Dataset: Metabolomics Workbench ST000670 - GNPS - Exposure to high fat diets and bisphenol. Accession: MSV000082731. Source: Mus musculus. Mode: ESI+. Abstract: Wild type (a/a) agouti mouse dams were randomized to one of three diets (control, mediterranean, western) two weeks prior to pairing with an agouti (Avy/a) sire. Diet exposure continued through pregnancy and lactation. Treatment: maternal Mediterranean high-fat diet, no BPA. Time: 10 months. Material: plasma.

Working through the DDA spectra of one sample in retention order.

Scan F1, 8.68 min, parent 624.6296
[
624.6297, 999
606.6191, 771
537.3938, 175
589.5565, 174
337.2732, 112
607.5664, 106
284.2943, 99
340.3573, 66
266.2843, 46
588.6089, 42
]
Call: Tentative: Cer 40:0;O2 (C40H81NO3, [M+H]+). Only the total of carbons and double bonds is known. (ceramide).
Fragment ions: 266.2843 = C18H36N+; 284.2943 = C18H38NO+; 340.3573 = C22H46NO+; 588.6089 = C40H78NO+ loss of 2 H2O; 606.6191 = C40H80NO2+ loss of H2O; 624.6297 = C40H82NO3+ (precursor)

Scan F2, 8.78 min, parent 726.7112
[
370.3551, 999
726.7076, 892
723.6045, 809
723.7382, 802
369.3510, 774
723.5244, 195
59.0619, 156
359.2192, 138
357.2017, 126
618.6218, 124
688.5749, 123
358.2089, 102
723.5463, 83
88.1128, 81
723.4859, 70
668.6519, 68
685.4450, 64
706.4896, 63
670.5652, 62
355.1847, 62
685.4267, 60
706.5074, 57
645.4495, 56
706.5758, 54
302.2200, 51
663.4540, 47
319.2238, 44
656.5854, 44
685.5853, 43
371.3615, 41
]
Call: cholesteryl ester; CE 22:0; C49H88O2; [M+NH4]+.
Fragment ions: 88.1128 = C5H14N+; 369.3510 = C27H45+; 618.6218 = C41H80NO2+ loss of C8H12; 726.7076 = C49H92NO2+ (precursor)

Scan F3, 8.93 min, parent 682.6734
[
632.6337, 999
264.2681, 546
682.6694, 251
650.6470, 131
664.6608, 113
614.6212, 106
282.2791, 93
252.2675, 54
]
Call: Ion formula C43H88NO4+; adduct and structure open. Likely class: Sphingolipids.
Fragment ions: 252.2675 = C17H34N+; 264.2681 = C18H34N+; 282.2791 = C18H36NO+; 614.6212 = C42H80NO+ loss of CH8O3; 632.6337 = C42H82NO2+ loss of CH6O2; 650.6470 = C42H84NO3+ loss of CH4O; 664.6608 = C43H86NO3+ loss of H2O; 682.6694 = C43H88NO4+ (precursor)

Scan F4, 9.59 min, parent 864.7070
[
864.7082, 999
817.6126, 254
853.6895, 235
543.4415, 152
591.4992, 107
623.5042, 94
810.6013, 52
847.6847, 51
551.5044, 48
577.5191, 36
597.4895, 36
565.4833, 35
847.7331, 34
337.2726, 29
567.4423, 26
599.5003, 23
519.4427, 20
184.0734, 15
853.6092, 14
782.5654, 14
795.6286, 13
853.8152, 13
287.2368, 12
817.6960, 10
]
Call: [M+NH4]+ of TG 52:8, C55H90O6 (rule-based lipid annotation). Only the total of carbons and double bonds is known.
Fragment ions: 287.2368 = C20H31O+; 337.2726 = C21H37O3+; 519.4427 = C33H59O4+; 543.4415 = C35H59O4+; 551.5044 = C35H67O4+; 565.4833 = C35H65O5+; 567.4423 = C37H59O4+; 577.5191 = C37H69O4+; 591.4992 = C37H67O5+; 597.4895 = C39H65O4+; 599.5003 = C39H67O4+; 623.5042 = C41H67O4+; 847.6847 = C55H91O6+ loss of NH3; 864.7082 = C55H94NO6+ (precursor)

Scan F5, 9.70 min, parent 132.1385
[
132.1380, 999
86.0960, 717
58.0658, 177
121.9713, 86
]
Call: Ion formula C7H18NO+; adduct and structure open.
Fragment ions: 58.0658 = C3H8N+ loss of C4H10O; 86.0960 = C5H12N+ loss of C2H6O; 132.1380 = C7H18NO+ (precursor)

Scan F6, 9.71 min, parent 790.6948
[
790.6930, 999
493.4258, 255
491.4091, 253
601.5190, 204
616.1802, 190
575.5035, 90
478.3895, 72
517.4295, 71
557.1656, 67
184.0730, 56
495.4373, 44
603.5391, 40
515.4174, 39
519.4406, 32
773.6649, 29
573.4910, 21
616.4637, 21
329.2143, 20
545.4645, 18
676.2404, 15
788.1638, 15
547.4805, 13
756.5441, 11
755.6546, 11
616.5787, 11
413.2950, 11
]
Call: Ion formula C49H92NO6+; adduct and structure open. Likely class: Glycerolipids.
Fragment ions: 184.0730 = C9H12O4+•; 478.3895 = C29H52NO4+; 491.4091 = C31H55O4+; 493.4258 = C31H57O4+; 517.4295 = C33H57O4+; 519.4406 = C33H59O4+; 573.4910 = C37H65O4+; 575.5035 = C37H67O4+; 601.5190 = C39H69O4+ loss of C10H23NO2; 603.5391 = C39H71O4+ loss of C10H21NO2; 755.6546 = C49H87O5+ loss of H2O + NH3; 773.6649 = C49H89O6+ loss of NH3; 790.6930 = C49H92NO6+ (precursor)

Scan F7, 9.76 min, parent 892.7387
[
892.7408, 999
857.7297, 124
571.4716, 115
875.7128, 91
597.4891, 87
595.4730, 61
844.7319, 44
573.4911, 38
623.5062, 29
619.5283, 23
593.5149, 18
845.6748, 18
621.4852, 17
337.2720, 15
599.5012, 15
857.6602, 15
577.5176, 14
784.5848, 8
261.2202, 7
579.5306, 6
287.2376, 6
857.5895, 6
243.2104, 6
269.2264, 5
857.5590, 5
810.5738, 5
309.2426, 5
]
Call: Ion formula C57H98NO6+; adduct and structure open. Likely class: Glycerolipids.
Fragment ions: 243.2104 = C18H27+; 261.2202 = C18H29O+; 269.2264 = C20H29+; 287.2376 = C20H31O+; 309.2426 = C19H33O3+; 337.2720 = C21H37O3+; 571.4716 = C37H63O4+; 577.5176 = C37H69O4+; 593.5149 = C37H69O5+; 595.4730 = C39H63O4+; 597.4891 = C39H65O4+; 599.5012 = C39H67O4+; 619.5283 = C39H71O5+; 621.4852 = C41H65O4+; 623.5062 = C41H67O4+; 857.7297 = C57H95NO4+•; 875.7128 = C57H95O6+ loss of NH3; 892.7408 = C57H98NO6+ (precursor)

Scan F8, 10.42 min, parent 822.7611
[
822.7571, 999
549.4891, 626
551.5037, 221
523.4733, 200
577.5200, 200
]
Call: C51H100NO6+; most likely C51H96O6 as [M+NH4]+. No structure assigned. Likely class: Glycerolipids.
Fragment ions: 523.4733 = C33H63O4+; 549.4891 = C35H65O4+; 551.5037 = C35H67O4+; 577.5200 = C37H69O4+; 822.7571 = C51H100NO6+ (precursor)

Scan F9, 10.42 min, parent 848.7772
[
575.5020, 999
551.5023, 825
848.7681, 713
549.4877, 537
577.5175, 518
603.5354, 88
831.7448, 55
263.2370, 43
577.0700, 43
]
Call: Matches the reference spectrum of TG 50:2: C53H98O6, ion [M+NH4]+. Sum composition; the individual chains are not resolved. Belongs to triacylglycerol.
Fragment ions: 263.2370 = C18H31O+; 549.4877 = C35H65O4+; 551.5023 = C35H67O4+; 575.5020 = C37H67O4+; 577.5175 = C37H69O4+; 603.5354 = C39H71O4+; 831.7448 = C53H99O6+ loss of NH3; 848.7681 = C53H102NO6+ (precursor)

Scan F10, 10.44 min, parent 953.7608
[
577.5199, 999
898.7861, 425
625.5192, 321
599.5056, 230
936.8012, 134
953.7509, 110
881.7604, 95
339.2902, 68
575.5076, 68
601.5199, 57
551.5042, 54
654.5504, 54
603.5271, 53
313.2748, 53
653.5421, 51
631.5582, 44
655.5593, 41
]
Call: Ion formula probably C61H102NaO6+.
Fragment ions: 313.2748 = C19H37O3+; 339.2902 = C21H39O3+; 575.5076 = C37H67O4+; 655.5593 = C41H76NaO4+; 953.7509 = C61H102NaO6+ (precursor)

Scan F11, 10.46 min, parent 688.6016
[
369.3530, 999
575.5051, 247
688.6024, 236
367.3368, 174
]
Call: Ion formula C47H78NO2+; adduct and structure open. Likely class: Steroids and steroid derivatives.
Fragment ions: 367.3368 = C27H43+; 369.3530 = C27H45+; 575.5051 = C40H65NO+•; 688.6024 = C47H78NO2+ (precursor)

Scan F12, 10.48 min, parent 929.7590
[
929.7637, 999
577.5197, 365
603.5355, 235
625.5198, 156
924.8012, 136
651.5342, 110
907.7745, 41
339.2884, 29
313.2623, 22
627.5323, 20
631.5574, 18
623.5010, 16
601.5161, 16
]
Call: Ion formula probably C59H102NaO6+.

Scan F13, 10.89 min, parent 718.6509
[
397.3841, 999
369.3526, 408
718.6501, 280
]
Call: Ion formula C49H84NO2+; adduct and structure open. Likely class: Steroids and steroid derivatives.
Fragment ions: 369.3526 = C27H45+; 397.3841 = C29H49+; 718.6501 = C49H84NO2+ (precursor)

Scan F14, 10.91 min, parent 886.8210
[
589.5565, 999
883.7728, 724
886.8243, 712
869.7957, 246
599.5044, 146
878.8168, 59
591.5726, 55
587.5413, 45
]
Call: Ion formula probably C57H108NO5+.
Fragment ions: 587.5413 = C39H71O3+; 589.5565 = C39H73O3+; 591.5726 = C39H75O3+; 869.7957 = C57H105O5+ loss of NH3; 886.8243 = C57H108NO5+ (precursor)

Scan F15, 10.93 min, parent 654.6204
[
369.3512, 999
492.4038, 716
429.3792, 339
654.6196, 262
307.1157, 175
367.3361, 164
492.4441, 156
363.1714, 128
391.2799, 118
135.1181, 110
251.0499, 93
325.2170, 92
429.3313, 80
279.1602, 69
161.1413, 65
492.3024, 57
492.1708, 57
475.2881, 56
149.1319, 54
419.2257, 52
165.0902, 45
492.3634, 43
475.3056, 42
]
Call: Fragments are those of a cholesteryl ester. Mass fits CE 17:1, C44H76O2, as [M+NH4]+. Double-bond position and branching are not determined.
Fragment ions: 135.1181 = C10H15+; 149.1319 = C11H17+; 165.0902 = C10H13O2+; 367.3361 = C27H43+; 369.3512 = C27H45+; 654.6196 = C44H80NO2+ (precursor)

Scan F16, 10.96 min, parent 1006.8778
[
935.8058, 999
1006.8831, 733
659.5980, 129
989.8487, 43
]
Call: Ion formula probably C65H116NO6+.
Fragment ions: 659.5980 = C43H79O4+; 935.8058 = C61H107O6+ loss of C4H9N; 989.8487 = C65H113O6+ loss of NH3; 1006.8831 = C65H116NO6+ (precursor)

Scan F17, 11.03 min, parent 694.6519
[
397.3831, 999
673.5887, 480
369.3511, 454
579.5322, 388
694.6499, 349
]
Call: [M+NH4]+ of C47H80O2: SE 29:1/18:2, CCCCCC=CCC=CCCCCCCCC(=O)OC1CCC2(C)C(=CCC3C2CCC2(C)C(C(C)CCC(CC)C(C)C)CCC32)C1, or an isomer much like it. Likely class: Steroids and steroid derivatives.
Structure candidates for C47H80O2 [M+NH4]+, most likely first: SE 29:1/18:2, CCCCCC=CCC=CCCCCCCCC(=O)OC1CCC2(C)C(=CCC3C2CCC2(C)C(C(C)CCC(CC)C(C)C)CCC32)C1 0.46; CCCCCC1CC1CC1CC1CCCCCCCC(=O)OC1CCC2(C)C(=CCC3C2CCC2(C)C(C(C)CCCC(C)C)CCC32)C1 0.09; not listed 0.45
Fragment ions: 369.3511 = C27H45+; 397.3831 = C29H49+; 694.6499 = C47H84NO2+ (precursor)

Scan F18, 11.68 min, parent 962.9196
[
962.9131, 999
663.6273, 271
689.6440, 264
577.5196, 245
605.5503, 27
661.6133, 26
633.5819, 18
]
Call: Ion formula probably C61H120NO6+.
Fragment ions: 577.5196 = C37H69O4+; 605.5503 = C39H73O4+; 633.5819 = C41H77O4+; 661.6133 = C43H81O4+; 663.6273 = C43H83O4+; 689.6440 = C45H85O4+; 962.9131 = C61H120NO6+ (precursor)
